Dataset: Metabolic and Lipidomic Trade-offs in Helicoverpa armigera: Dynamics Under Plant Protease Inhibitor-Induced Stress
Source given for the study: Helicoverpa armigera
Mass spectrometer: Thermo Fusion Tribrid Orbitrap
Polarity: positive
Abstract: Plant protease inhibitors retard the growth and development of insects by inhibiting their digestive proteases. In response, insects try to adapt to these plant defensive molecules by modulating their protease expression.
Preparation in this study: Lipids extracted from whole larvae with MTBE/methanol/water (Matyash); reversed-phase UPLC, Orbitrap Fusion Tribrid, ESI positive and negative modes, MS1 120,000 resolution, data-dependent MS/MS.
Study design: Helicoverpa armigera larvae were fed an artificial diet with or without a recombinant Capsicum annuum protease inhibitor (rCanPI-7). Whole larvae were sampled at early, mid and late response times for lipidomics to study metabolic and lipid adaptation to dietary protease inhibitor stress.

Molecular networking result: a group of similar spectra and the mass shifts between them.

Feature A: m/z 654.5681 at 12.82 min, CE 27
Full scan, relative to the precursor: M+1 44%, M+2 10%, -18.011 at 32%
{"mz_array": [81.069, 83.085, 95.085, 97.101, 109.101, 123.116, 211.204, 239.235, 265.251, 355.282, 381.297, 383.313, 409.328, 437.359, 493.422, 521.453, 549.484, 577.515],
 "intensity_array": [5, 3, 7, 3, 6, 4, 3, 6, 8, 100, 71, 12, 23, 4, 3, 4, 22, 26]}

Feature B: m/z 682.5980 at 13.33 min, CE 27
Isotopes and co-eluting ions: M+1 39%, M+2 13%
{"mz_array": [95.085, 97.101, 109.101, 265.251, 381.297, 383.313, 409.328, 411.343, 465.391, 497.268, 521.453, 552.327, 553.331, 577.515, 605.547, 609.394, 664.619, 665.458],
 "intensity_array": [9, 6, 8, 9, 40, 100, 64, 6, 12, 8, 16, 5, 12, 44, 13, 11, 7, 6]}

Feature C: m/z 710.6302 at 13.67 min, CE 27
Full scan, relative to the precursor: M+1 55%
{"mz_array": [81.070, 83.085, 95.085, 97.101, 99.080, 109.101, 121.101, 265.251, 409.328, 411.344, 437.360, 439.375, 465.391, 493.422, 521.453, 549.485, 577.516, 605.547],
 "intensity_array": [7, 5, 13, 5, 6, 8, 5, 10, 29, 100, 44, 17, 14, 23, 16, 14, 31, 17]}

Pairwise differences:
C = A +C4H8 (56.062)
C = B +C2H4 (28.032)

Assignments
C: Lipid: TG 40:1 (C43H80O6, [M+NH4]+). Sum composition; the individual chains are not resolved.
A: [M+NH4]+ of TG 36:1, C39H72O6 (rule-based lipid annotation).
B: Fragment formulas: 409.328 C25H45O4+, 383.313 C23H43O4+. [M+NH4]+ of TG 38:1, C41H76O6 (rule-based lipid annotation).
